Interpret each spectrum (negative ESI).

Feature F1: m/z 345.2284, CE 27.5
'125.0971','0.014' "C8H13O-"
'139.1124','0.023' "C9H15O-"
'155.1077','0.011' "C9H15O2- loss of C9H18O4"
'229.0870','0.011'
'230.0944','0.031'
'231.1023','0.016'
'247.0974','0.111'
'247.2071','0.173' "C17H27O- loss of CH6O5"
'257.0812','0.038'
'258.0884','0.050'
'265.2171','0.130' "C17H29O2- loss of CH4O4"
'283.2275','0.016' "C17H31O3- loss of CH2O3"
'285.2074','0.029' "C16H29O4- loss of C2H4O2"
'291.1961','0.084' "C18H27O3- loss of 3 H2O"
'299.1658','0.014'
'301.1456','0.072'
'301.1778','0.012'
'309.2076','0.234' "C18H29O4- loss of 2 H2O"
'315.1602','0.045'
'327.1232','0.031'
'327.1575','0.034'
'327.2177','0.261' "C18H31O5- loss of H2O"
'345.2280','1.000' "C18H33O6- precursor"
Ion formula C18H33O6-; adduct and structure open. Likely class: Fatty Acyls. Estimated probability 1.00.

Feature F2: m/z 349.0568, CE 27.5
'125.0245','0.054' "C6H5O3-"
'138.0323','0.306' "C7H6O3-•"
'153.0558','1.000' "C8H9O3- loss of C8H4O6"
'169.0140','0.118' "C7H5O5- loss of C9H8O4"
'197.0457','0.509' "C9H9O5- loss of C7H4O4"
'261.0765','0.041' "C14H13O5- loss of C2O4"
'349.0561','0.080' "C16H13O9- precursor"
C16H13O9-; most likely C16H14O9 as [M-H]-. No structure assigned. Likely class: Depsides and depsidones. Estimated probability 1.00.
Ranked candidates for C16H14O9 [M-H]-: 3,5-dimethoxy-4-(3,4,5-trihydroxybenzoyl)oxybenzoic acid, COc1cc(C(=O)O)cc(OC)c1OC(=O)c1cc(O)c(O)c(O)c1, p=32%; something else, p=68%

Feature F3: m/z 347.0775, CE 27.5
'59.0138','0.053' "C2H3O2-"
'97.0294','0.148' "C5H5O2-"
'109.0297','0.353' "C6H5O2-"
'111.0452','0.044' "C6H7O2-"
'121.0292','0.042' "C7H5O2-"
'123.0451','0.285' "C7H7O2-"
'125.0245','0.047' "C6H5O3-"
'135.0454','0.100' "C8H7O2-"
'139.0398','0.213' "C7H7O3-"
'149.0243','0.117' "C8H5O3- loss of C9H10O5"
'151.0402','0.266' "C8H7O3- loss of C9H8O5"
'161.0611','0.044' "C10H9O2- loss of C7H6O6"
'162.0315','0.041' "C9H6O3-•"
'167.0347','0.145' "C8H7O4- loss of C9H8O4"
'175.0399','0.059' "C10H7O3- loss of C7H8O5"
'179.0340','0.085'
'187.0395','0.042' "C11H7O3- loss of C6H8O5"
'193.0507','0.043' "C10H9O4- loss of C7H6O4"
'205.0501','0.061' "C11H9O4- loss of C6H6O4"
'243.0294','0.048' "C13H7O5- loss of C4H8O3"
'259.0971','0.116' "C15H15O4- loss of C2O4"
'299.0559','0.052' "C16H11O6- loss of CH4O2"
'303.0522','0.102' "C15H11O7- loss of C2H4O"
'303.0885','0.126' "C16H15O6- loss of CO2"
'317.0673','0.101' "C16H13O7- loss of CH2O"
'329.0310','0.046'
'329.0665','0.199' "C17H13O7- loss of H2O"
'347.0776','1.000' "C17H15O8- precursor"
C17H15O8-; most likely C17H16O8 as [M-H]-. No structure assigned. Estimated probability 0.95.
Ranked candidates for C17H16O8 [M-H]-: O=C(O)Cc1c(O)cc(O)c2c1OC(c1ccc(O)c(O)c1)C(O)C2, p=18%; O=C(O)Cc1c(O)cc2c(c1O)CC(O)C(c1ccc(O)c(O)c1)O2, p=6%; something else, p=76%

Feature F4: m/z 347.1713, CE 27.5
'59.0139','1.000' "C2H3O2-"
'71.0138','0.556' "C3H3O2-"
'85.0296','0.142' "C4H5O2-"
'89.0244','0.690' "C3H5O3-"
'101.0244','0.283' "C4H5O3-"
'113.0245','0.241' "C5H5O3-"
'119.0348','0.238' "C4H7O4-"
'125.0242','0.161' "C6H5O3-"
'143.0354','0.050' "C6H7O4-"
'167.1075','0.138' "C10H15O2- loss of C6H12O6"
'179.0560','0.062' "C6H11O6- loss of C10H16O2"
'299.1651','0.257'
'311.1639','0.047'
'319.0829','0.043'
'329.1759','0.415'
'329.2121','0.041'
C16H27O8-; most likely C16H28O8 as [M-H]-. No structure assigned. Estimated probability 0.92.

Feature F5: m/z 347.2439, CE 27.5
'59.0137','0.014' "C2H3O2-"
'97.1115','0.007'
'99.0820','0.027' "C6H11O-"
'121.8652','0.009'
'125.0970','0.009' "C8H13O-"
'127.1128','0.037' "C8H15O-"
'129.0925','0.008' "C7H13O2-"
'139.1129','0.042' "C9H15O-"
'141.0924','0.009' "C8H13O2-"
'143.1074','0.012' "C8H15O2-"
'155.1069','0.008'
'157.0874','0.014' "C8H13O3- loss of C10H22O3"
'171.1028','0.083' "C9H15O3- loss of C9H20O3"
'187.0982','0.018' "C9H15O4- loss of C9H20O2"
'199.1343','0.046' "C11H19O3- loss of C7H16O3"
'201.1132','0.169' "C10H17O4- loss of C8H18O2"
'211.1337','0.081'
'213.1128','0.008'
'215.1291','0.059' "C11H19O4- loss of C7H16O2"
'217.1442','0.044' "C11H21O4- loss of C7H14O2"
'225.1685','0.010'
'229.1447','0.034' "C12H21O4- loss of C6H14O2"
'291.0841','0.008'
'303.1964','0.016'
'311.2217','0.012'
'329.2341','0.083' "C18H33O5- loss of H2O"
'347.2441','1.000' "C18H35O6- precursor"
C18H35O6-; most likely C18H36O6 as [M-H]-. No structure assigned. Likely class: Fatty Acyls. Estimated probability 0.99.
Ranked candidates for C18H36O6 [M-H]-: 9,10,12,13-Tetrahydroxyoctadecanoic acid, CCCCCC(O)C(O)CC(O)C(O)CCCCCCCC(=O)O, p=50%; something else, p=50%

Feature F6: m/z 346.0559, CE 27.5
'78.9591','1.000' "O3P-"
'96.9696','0.326' "H2O4P-"
'134.0473','0.175' "C5H4N5-"
'346.0559','0.458' "C10H13N5O7P- precursor"
adenosine 5'-monophosphate, C10H14N5O7P, [M-H]-, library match (level 2). SMILES Nc1ncnc2c1ncn2C1OC(COP(=O)(O)O)C(O)C1O Alternative with the same formula: 3'-AMP (Nc1ncnc2c1ncn2C1OC(CO)C(OP(=O)(O)O)C1O). Class: Nucleosides, nucleotides, and analogues > Purine nucleotides.

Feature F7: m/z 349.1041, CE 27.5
'59.0137','0.037' "C2H3O2-"
'82.0299','0.073' "C4H4NO-"
'138.0558','0.041' "C7H8NO2-"
'164.0354','0.172' "C8H6NO3- loss of C8H11NO4"
'190.0871','0.171' "C11H12NO2- loss of C5H5NO5"
'191.0465','0.167' "C9H7N2O3- loss of C7H10O4"
'218.1189','0.355' "C13H16NO2- loss of C3HNO5"
'233.0930','0.714' "C12H13N2O3- loss of C4H4O4"
'244.0487','0.065'
'244.0977','0.036' "C14H14NO3- loss of C2H3NO4"
'245.0933','0.121' "C13H13N2O3- loss of C3H4O4"
'259.0721','0.212' "C13H11N2O4- loss of C3H6O3"
'261.1244','0.172' "C14H17N2O3- loss of C2O4"
'271.0729','0.209' "C14H11N2O4- loss of C2H6O3"
'277.0836','0.034' "C13H13N2O5- loss of C3H4O2"
'287.1038','0.312' "C15H15N2O4- loss of CH2O3"
'331.0932','0.262' "C16H15N2O6- loss of H2O"
'349.1046','1.000' "C16H17N2O7- precursor"
C16H17N2O7-; most likely C16H18N2O7 as [M-H]-. No structure assigned. Estimated probability 0.98.

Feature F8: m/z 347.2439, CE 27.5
'59.0138','0.561' "C2H3O2-"
'125.0246','0.094' "C6H5O3-"
'129.0920','0.033' "C7H13O2-"
'151.0038','0.039'
'152.0117','0.197'
'155.1076','0.064' "C9H15O2- loss of C9H20O4"
'167.0713','0.250' "C9H11O3- loss of C9H24O3"
'178.9984','0.069'
'180.0066','0.032'
'285.2085','0.045'
'287.2225','0.028' "C16H31O4- loss of C2H4O2"
'347.2441','1.000' "C18H35O6- precursor"
Ion formula C18H35O6-; adduct and structure open. Estimated probability 0.94.

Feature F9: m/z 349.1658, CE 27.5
'111.0815','0.036' "C7H11O-"
'123.0819','0.027' "C8H11O-"
'204.1159','0.033' "C13H16O2-•"
'204.7954','0.029'
'216.1829','0.031'
'247.1702','0.167' "C16H23O2- loss of C3H2O4"
'259.1710','0.062' "C17H23O2- loss of C2H2O4"
'269.1927','0.029'
'277.1823','0.048'
'287.1667','0.250'
'305.1755','0.296' "C18H25O4- loss of CO2"
'305.2095','0.051'
'331.1527','0.092'
'331.1907','0.035'
'343.8361','0.026'
'349.1650','1.000' "C19H25O6- precursor"
Ion formula C19H25O6-; adduct and structure open. Estimated probability 0.99.

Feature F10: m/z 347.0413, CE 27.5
'109.0295','0.100' "C6H5O2-"
'123.0450','0.215'
'125.0245','1.000' "C6H5O3-"
'139.0399','0.170'
'151.0035','0.068'
'151.0400','0.107' "C8H7O3- loss of C8H4O6"
'163.0041','0.095'
'165.0195','0.448' "C8H5O4- loss of C8H6O5"
'166.0272','0.092'
'167.0350','0.383' "C8H7O4- loss of C8H4O5"
'169.0139','0.316' "C7H5O5- loss of C9H6O4"
'169.0508','0.370'
'175.0401','0.191' "C10H7O3- loss of C6H4O6"
'177.0198','0.088' "C9H5O4- loss of C7H6O5"
'178.9987','0.258'
'221.0093','0.359'
'222.0170','0.238' "C10H6O6-•"
'223.0247','0.085' "C10H7O6- loss of C6H4O3"
'247.0598','0.080'
'257.0448','0.074'
'274.0842','0.250'
'285.0394','0.100'
'302.0804','0.215'
'303.0508','0.095' "C15H11O7- loss of CO2"
'329.0305','0.143' "C16H9O8- loss of H2O"
'329.0669','0.181'
'334.0706','0.072'
'347.0403','0.534' "C16H11O9- precursor"
C16H11O9-; most likely C16H12O9 as [M-H]-. No structure assigned. Estimated probability 0.98.

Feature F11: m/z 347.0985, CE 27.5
'71.0138','0.049' "C3H3O2-"
'124.0166','0.118' "C6H4O3-•"
'139.0402','1.000' "C7H7O3-"
'161.0454','0.063' "C6H9O5- loss of C8H10O5"
'301.0934','0.129' "C13H17O8- loss of CH2O2"
Ion formula C14H19O10-; adduct and structure open. Estimated probability 1.00.

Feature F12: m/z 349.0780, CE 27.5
'67.0189','0.048' "C4H3O-"
'85.0295','0.129' "C4H5O2-"
'111.0087','1.000' "C5H3O3-"
'129.0192','0.049' "C5H5O4-"
'154.9984','0.063'
'161.0453','0.050' "C6H9O5- loss of C7H8O6"
'217.0523','0.101'
C13H17O11-; most likely C13H18O11 as [M-H]-. No structure assigned. Estimated probability 0.72.
Ranked candidates for C13H18O11 [M-H]-: COC(=O)C(CCOC(=O)CC(O)(CC(=O)O)C(=O)O)C(=O)OC, p=14%; CC(=O)OCC(COC(=O)CC(O)(CC(=O)O)C(=O)O)OC(C)=O, p=10%; CCOC(=O)CC(O)(CC(=O)OC(C(=O)OC)C(=O)OC)C(=O)O, p=9%; something else, p=67%

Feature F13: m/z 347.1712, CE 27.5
'59.0138','1.000' "C2H3O2-"
'71.0138','0.465' "C3H3O2-"
'85.0294','0.077' "C4H5O2-"
'89.0244','0.631' "C3H5O3-"
'101.0245','0.277' "C4H5O3-"
'113.0243','0.191' "C5H5O3-"
'119.0349','0.207' "C4H7O4-"
'167.1077','0.127' "C10H15O2- loss of C6H12O6"
'179.0562','0.092' "C6H11O6- loss of C10H16O2"
'285.1487','0.063'
'303.1611','0.061'
Ion formula C16H27O8-; adduct and structure open. Estimated probability 1.00.

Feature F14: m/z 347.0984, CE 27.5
'73.0294','0.163' "C3H5O2-"
'83.0502','0.049' "C5H7O-"
'85.0294','0.067' "C4H5O2-"
'93.0346','0.300' "C6H5O-"
'99.0089','0.052' "C4H3O3-"
'99.0453','0.042' "C5H7O2-"
'101.0245','0.052' "C4H5O3-"
'111.0085','0.048' "C5H3O3-"
'111.0452','0.249' "C6H7O2-"
'129.0192','0.043' "C5H5O4-"
'137.0242','0.157' "C7H5O3-"
'155.0350','0.118' "C7H7O4- loss of C7H12O6"
'167.0349','0.225' "C8H7O4- loss of C6H12O6"
'173.0455','1.000' "C7H9O5- loss of C7H10O5"
'191.0561','0.054' "C7H11O6- loss of C7H8O4"
'287.0260','0.119'
Ion formula C14H19O10-; adduct and structure open. Estimated probability 1.00.

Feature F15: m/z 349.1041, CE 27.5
'59.0138','0.502' "C2H3O2-"
'71.0138','0.208' "C3H3O2-"
'73.0294','0.067' "C3H5O2-"
'85.0294','0.134' "C4H5O2-"
'89.0246','0.146' "C3H5O3-"
'96.0455','0.215' "C5H6NO-"
'101.0243','0.236' "C4H5O3-"
'105.0193','0.194' "C3H5O4-"
'108.0454','0.178' "C6H6NO-"
'110.0611','0.822' "C6H8NO-"
'113.0242','0.119' "C5H5O3-"
'122.0612','0.235' "C7H8NO-"
'124.0769','0.149' "C7H10NO-"
'136.0768','0.322' "C8H10NO-"
'160.0765','0.100' "C10H10NO- loss of C6H7NO6"
'190.1239','0.251'
'205.0977','0.085' "C11H13N2O2- loss of C5H4O5"
'217.0984','0.106' "C12H13N2O2- loss of C4H4O5"
'233.1292','0.300' "C13H17N2O2- loss of C3O5"
'261.0876','0.073' "C13H13N2O4- loss of C3H4O3"
'277.1193','1.000' "C14H17N2O4- loss of C2O3"
'331.0926','0.095'
'349.1039','0.183' "C16H17N2O7- precursor"
C16H17N2O7-; most likely C16H18N2O7 as [M-H]-. No structure assigned. Estimated probability 0.84.
Ranked candidates for C16H18N2O7 [M-H]-: Cc1cc(OC2OC(C(=O)O)C(O)C(O)C2O)n(-c2ccccc2)n1, p=29%; OCC1OC(c2nc(-c3ccc4c(c3)CCO4)no2)C(O)C(O)C1O, p=6%; OCC1OC(c2nc(-c3ccc(C4OCCO4)cc3)no2)C(O)C1O, p=4%; something else, p=61%

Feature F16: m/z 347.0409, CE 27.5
'170.0221','0.045'
'187.0399','0.051' "C11H7O3- loss of C5H4O6"
'201.0192','0.043'
'215.0350','0.049' "C12H7O4- loss of C4H4O5"
'234.0166','0.052'
'241.0145','0.084'
'243.0297','0.176' "C13H7O5- loss of C3H4O4"
'260.0323','0.089'
'269.0091','0.548'
'287.0198','1.000'
'319.0461','0.483' "C15H11O8- loss of CO"
'347.0408','0.327' "C16H11O9- precursor"
Ion formula C16H11O9-; adduct and structure open. Estimated probability 1.00.

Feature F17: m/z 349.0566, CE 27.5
'59.0138','0.016' "C2H3O2-"
'111.0090','0.019' "C5H3O3-"
'125.0246','0.035' "C6H5O3-"
'153.0202','0.013' "C7H5O4- loss of C9H8O5"
'192.0070','0.010'
'193.0134','0.012' "C9H5O5- loss of C7H8O4"
'205.0143','0.010'
'221.0093','0.038'
'222.0167','0.039' "C10H6O6-•"
'227.0346','0.039' "C13H7O4- loss of C3H6O5"
'230.0224','0.013'
'245.0083','0.014'
'245.0446','0.013'
'246.0168','0.038'
'247.0244','0.078' "C12H7O6- loss of C4H6O3"
'255.0296','0.043'
'271.0245','0.032'
'272.0320','0.034' "C14H8O6-•"
'273.0409','0.035' "C14H9O6- loss of C2H4O3"
'274.0125','0.061'
'275.0193','0.036' "C13H7O7- loss of C3H6O2"
'287.0539','0.012'
'288.0275','0.073' "C14H8O7-•"
'289.0358','0.030' "C14H9O7- loss of C2H4O2"
'299.0198','0.035'
'317.0305','0.235' "C15H9O8- loss of CH4O"
'331.0466','0.048' "C16H11O8- loss of H2O"
'349.0566','1.000' "C16H13O9- precursor"
Ion formula C16H13O9-; adduct and structure open. Estimated probability 1.00.

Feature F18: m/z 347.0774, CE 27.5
'59.0138','0.038' "C2H3O2-"
'75.0087','0.171' "C2H3O3-"
'85.0295','0.121' "C4H5O2-"
'97.0293','0.167' "C5H5O2-"
'109.0294','0.333' "C6H5O2-"
'111.0450','0.046' "C6H7O2-"
'113.0241','0.039' "C5H5O3-"
'123.0454','0.252' "C7H7O2-"
'125.0245','0.171' "C6H5O3-"
'137.0607','0.105' "C8H9O2-"
'139.0398','0.207' "C7H7O3-"
'149.0239','0.118' "C8H5O3- loss of C9H10O5"
'151.0403','0.289' "C8H7O3- loss of C9H8O5"
'165.0560','0.047' "C9H9O3- loss of C8H6O5"
'174.0684','0.041' "C11H10O2-•"
'178.0276','0.053' "C9H6O4-•"
'179.0343','0.063' "C9H7O4- loss of C8H8O4"
'180.0428','0.038' "C9H8O4-•"
'189.0925','0.063'
'193.0505','0.040' "C10H9O4- loss of C7H6O4"
'203.0712','0.061' "C12H11O3- loss of C5H4O5"
'205.0511','0.040' "C11H9O4- loss of C6H6O4"
'217.0876','0.052' "C13H13O3- loss of C4H2O5"
'259.0968','0.137'
'285.0412','0.106' "C15H9O6- loss of C2H6O2"
'303.0873','0.166' "C16H15O6- loss of CO2"
'329.0672','0.148' "C17H13O7- loss of H2O"
'347.0772','1.000' "C17H15O8- precursor"
C17H15O8-; most likely C17H16O8 as [M-H]-. No structure assigned. Estimated probability 0.95.
Ranked candidates for C17H16O8 [M-H]-: O=C(O)Cc1c(O)cc(O)c2c1OC(c1ccc(O)c(O)c1)C(O)C2, p=30%; Dryopteric acid, O=C(O)CC1c2c(O)cc(O)cc2OC(c2ccc(O)c(O)c2)C1O, p=19%; O=C(O)Cc1c(O)cc2c(c1O)CC(O)C(c1ccc(O)c(O)c1)O2, p=8%; something else, p=43%

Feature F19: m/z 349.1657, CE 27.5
'59.0138','0.089' "C2H3O2-"
'60.9932','0.199' "CHO3-"
'71.0137','0.091' "C3H3O2-"
'123.0813','0.079' "C8H11O-"
'187.1340','0.275' "C10H19O3- loss of C9H6O3"
'205.1596','0.067' "C14H21O- loss of C5H4O5"
'206.0948','0.154' "C12H14O3-•"
'207.1025','0.070' "C12H15O3- loss of C7H10O3"
'231.1390','0.325' "C15H19O2- loss of C4H6O4"
'243.1382','0.185'
'244.1108','0.342' "C15H16O3-•"
'249.1487','0.040'
'259.1698','0.082' "C17H23O2- loss of C2H2O4"
'261.1494','0.084' "C16H21O3- loss of C3H4O3"
'287.1653','0.941' "C18H23O3- loss of CH2O3"
'303.1603','0.073' "C18H23O4- loss of CH2O2"
'305.1771','0.098' "C18H25O4- loss of CO2"
'349.1664','1.000' "C19H25O6- precursor"
Ion formula C19H25O6-; adduct and structure open. Estimated probability 1.00.

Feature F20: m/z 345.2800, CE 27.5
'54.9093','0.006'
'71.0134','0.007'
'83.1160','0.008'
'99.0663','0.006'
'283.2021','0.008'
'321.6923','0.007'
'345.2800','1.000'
Unknown.

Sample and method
Study organism: Taxus wallichiana var. chinensis
MS platform: Q Exactive
Study: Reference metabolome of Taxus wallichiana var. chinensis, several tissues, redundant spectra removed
